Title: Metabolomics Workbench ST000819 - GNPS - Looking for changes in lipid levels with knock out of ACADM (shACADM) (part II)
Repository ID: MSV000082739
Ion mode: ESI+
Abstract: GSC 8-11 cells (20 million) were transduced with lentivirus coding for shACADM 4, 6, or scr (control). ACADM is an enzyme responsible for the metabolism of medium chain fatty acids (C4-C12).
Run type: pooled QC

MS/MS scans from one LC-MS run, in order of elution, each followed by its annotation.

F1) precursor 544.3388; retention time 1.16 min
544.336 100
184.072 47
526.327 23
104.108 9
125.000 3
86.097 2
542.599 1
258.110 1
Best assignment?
[M+H]+ of LPC 20:4, C28H50NO7P (rule-based lipid annotation).
Peak assignments: 104.108 = C5H14NO+; 125.000 = C2H6O4P+; 184.072 = C9H12O4+•; 526.327 = C28H49NO6P+; 544.336 = C28H51NO7P+ precursor

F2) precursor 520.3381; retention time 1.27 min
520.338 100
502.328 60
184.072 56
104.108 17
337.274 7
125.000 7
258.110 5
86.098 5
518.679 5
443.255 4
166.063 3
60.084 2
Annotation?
lysophosphatidylcholine; LPC 18:2; C26H50NO7P; [M+H]+. Double-bond position and branching are not determined.
Peak assignments: 104.108 = C5H14NO+; 125.000 = C2H6O4P+; 166.063 = C5H13NO3P+; 184.072 = C5H15NO4P+; 258.110 = C8H21NO6P+; 337.274 = C21H37O3+; 443.255 = C23H40O6P+; 502.328 = C26H49NO6P+; 520.338 = C26H51NO7P+ precursor

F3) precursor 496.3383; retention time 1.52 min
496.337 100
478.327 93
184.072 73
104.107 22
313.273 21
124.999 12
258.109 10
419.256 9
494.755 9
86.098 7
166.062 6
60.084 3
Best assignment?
Fragments are those of a lysophosphatidylcholine. Mass fits LPC 16:0, C24H50NO7P, as [M+H]+.
Peak assignments: 104.107 = C5H14NO+; 124.999 = C2H6O4P+; 166.062 = C5H13NO3P+; 258.109 = C8H21NO6P+; 313.273 = C19H37O3+; 419.256 = C21H40O6P+; 478.327 = C24H49NO6P+; 496.337 = C24H51NO7P+ precursor

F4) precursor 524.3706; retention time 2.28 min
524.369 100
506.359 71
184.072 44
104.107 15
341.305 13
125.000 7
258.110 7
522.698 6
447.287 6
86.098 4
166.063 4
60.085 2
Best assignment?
lysophosphatidylcholine; LPC 18:0; C26H54NO7P; [M+H]+.
Peak assignments: 104.107 = C5H14NO+; 125.000 = C2H6O4P+; 166.063 = C5H13NO3P+; 184.072 = C9H12O4+•; 258.110 = C8H21NO6P+; 341.305 = C21H41O3+; 447.287 = C23H44O6P+; 506.359 = C26H53NO6P+; 524.369 = C26H55NO7P+ precursor

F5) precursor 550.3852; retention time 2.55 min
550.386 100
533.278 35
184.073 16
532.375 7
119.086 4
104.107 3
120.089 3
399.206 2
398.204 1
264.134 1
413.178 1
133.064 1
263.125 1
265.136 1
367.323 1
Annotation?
Level 3: LPC 20:1 | C28H56NO7P | [M+H]+.
Peak assignments: 104.107 = C5H14NO+; 119.086 = C9H11+; 184.073 = C5H15NO4P+; 532.375 = C28H55NO6P+; 550.386 = C28H57NO7P+ precursor

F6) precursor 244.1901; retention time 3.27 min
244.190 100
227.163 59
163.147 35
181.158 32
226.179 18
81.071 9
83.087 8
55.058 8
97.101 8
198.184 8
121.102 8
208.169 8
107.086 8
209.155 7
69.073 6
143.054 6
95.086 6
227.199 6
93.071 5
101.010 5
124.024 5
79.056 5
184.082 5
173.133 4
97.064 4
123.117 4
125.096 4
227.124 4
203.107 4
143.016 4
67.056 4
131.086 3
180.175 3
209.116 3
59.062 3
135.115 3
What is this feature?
Composition C13H26NO3+; not identified further. Estimated probability 1.00.
Candidates for C13H25NO3 [M+H]+, with the chance of each: 13-amino-13-oxotridecanoic acid, NC(=O)CCCCCCCCCCCC(=O)O (in silico), p=0.11; not listed, p=0.89
Peak assignments: 95.086 = C7H11+; 97.064 = C6H9O+; 97.101 = C7H13+; 107.086 = C8H11+; 121.102 = C9H13+; 123.117 = C9H15+; 125.096 = C8H13O+; 131.086 = C10H11+; 163.147 = C12H19+; 173.133 = C13H17+; 180.175 = C12H22N+; 181.158 = C12H21O+; 208.169 = C13H22NO+; 227.163 = C13H23O3+; 244.190 = C13H26NO3+ precursor

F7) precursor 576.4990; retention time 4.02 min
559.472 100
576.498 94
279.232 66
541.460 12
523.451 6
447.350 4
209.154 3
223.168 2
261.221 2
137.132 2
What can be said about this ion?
Likely formula C36H62O4 ([M+NH4]+, ion C36H66NO4+). Estimated probability 0.98.
Peak assignments: 279.232 = C18H31O2+; 447.350 = C28H47O4+; 523.451 = C36H59O2+; 541.460 = C36H61O3+; 559.472 = C36H63O4+; 576.498 = C36H66NO4+ precursor

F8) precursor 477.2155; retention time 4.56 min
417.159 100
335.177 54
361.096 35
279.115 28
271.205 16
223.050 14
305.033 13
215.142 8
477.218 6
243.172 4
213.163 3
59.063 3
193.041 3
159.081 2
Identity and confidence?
No annotation.

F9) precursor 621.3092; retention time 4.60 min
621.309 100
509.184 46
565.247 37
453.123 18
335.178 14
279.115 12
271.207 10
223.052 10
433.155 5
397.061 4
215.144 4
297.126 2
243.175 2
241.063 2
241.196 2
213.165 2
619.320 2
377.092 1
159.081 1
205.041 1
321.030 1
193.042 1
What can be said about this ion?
Likely formula C33H50O7P2 ([M+H]+, ion C33H51O7P2+). Estimated probability 0.95.
Candidates for C33H50O7P2 [M+H]+, with the chance of each: CC(C)(C)c1ccc(OP2OCC3(CO2)COP(=O)(Oc2ccc(C(C)(C)C)cc2C(C)(C)C)OC3)c(C(C)(C)C)c1, p=0.30; CC(C)(C)c1ccc(OP2(=O)OCC3(CO2)COP(=O)(c2ccc(C(C)(C)C)cc2C(C)(C)C)OC3)c(C(C)(C)C)c1 (in silico), p=0.04; not listed, p=0.66
Peak assignments: 215.144 = C15H19O+; 223.052 = C11H12O3P+; 243.175 = C17H23O+; 271.207 = C19H27O+; 279.115 = C15H20O3P+; 397.061 = C17H19O7P2+; 433.155 = C19H31O7P2+; 453.123 = C21H27O7P2+; 509.184 = C25H35O7P2+; 565.247 = C29H43O7P2+; 621.309 = C33H51O7P2+ precursor

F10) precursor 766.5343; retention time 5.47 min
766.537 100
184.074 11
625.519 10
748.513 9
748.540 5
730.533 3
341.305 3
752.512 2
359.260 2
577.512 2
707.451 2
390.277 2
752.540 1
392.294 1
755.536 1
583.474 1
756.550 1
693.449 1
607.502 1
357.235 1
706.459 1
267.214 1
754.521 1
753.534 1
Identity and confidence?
Composition C43H77NO8P+; not identified further. Estimated probability 0.98.
Peak assignments: 184.074 = C5H15NO4P+; 341.305 = C21H41O3+; 583.474 = C38H63O4+; 625.519 = C41H69O4+; 693.449 = C39H66O8P+; 766.537 = C43H77NO8P+ precursor

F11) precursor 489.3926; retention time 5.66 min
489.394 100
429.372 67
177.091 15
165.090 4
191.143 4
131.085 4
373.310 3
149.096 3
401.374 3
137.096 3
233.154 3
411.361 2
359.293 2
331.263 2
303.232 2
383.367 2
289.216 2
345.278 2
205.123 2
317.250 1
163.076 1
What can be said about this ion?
Composition C31H53O4+; not identified further. Estimated probability 0.98.
Peak assignments: 131.085 = C10H11+; 137.096 = C9H13O+; 149.096 = C10H13O+; 177.091 = C11H13O2+; 191.143 = C13H19O+; 233.154 = C15H21O2+; 373.310 = C25H41O2+; 429.372 = C29H49O2+; 489.394 = C31H53O4+ precursor

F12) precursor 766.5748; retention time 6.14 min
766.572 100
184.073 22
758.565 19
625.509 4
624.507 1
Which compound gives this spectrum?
Composition C44H81NO7P+; not identified further. Estimated probability 0.91.
Peak assignments: 184.073 = C5H15NO4P+; 766.572 = C44H81NO7P+ precursor

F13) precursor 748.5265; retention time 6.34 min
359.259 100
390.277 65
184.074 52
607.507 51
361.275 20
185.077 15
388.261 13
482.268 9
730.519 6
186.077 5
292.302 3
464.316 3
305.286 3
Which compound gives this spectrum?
Composition C43H75NO7P+; not identified further. Estimated probability 1.00.
Peak assignments: 184.074 = C5H15NO4P+; 359.259 = C23H35O3+; 361.275 = C23H37O3+; 390.277 = C20H41NO4P+; 482.268 = C25H41NO6P+; 730.519 = C43H73NO6P+

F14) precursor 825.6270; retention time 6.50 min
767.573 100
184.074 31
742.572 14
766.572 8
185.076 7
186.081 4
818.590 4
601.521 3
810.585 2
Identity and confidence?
No annotation.

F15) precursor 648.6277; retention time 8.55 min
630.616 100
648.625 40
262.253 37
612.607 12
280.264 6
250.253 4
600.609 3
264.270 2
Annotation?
Likely formula C42H81NO3 ([M+H]+, ion C42H82NO3+). Estimated probability 0.99.
Peak assignments: 262.253 = C18H32N+; 280.264 = C18H34NO+; 612.607 = C42H78NO+; 630.616 = C42H80NO2+; 648.625 = C42H82NO3+ precursor

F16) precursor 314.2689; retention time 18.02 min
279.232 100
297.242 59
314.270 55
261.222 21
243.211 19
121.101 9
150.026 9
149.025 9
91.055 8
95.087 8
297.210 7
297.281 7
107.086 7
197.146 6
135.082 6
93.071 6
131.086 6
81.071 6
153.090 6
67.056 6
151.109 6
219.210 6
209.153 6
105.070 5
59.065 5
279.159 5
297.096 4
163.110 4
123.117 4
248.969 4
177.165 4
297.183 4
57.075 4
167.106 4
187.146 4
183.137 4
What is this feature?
Likely formula C18H32O3 ([M+NH4]+, ion C18H36NO3+). Estimated probability 0.82.
Peak assignments: 81.071 = C6H9+; 91.055 = C7H7+; 105.070 = C8H9+; 107.086 = C8H11+; 121.101 = C9H13+; 123.117 = C9H15+; 131.086 = C10H11+; 219.210 = C16H27+; 243.211 = C18H27+; 261.222 = C18H29O+; 279.232 = C18H31O2+; 297.242 = C18H33O3+; 314.270 = C18H36NO3+ precursor
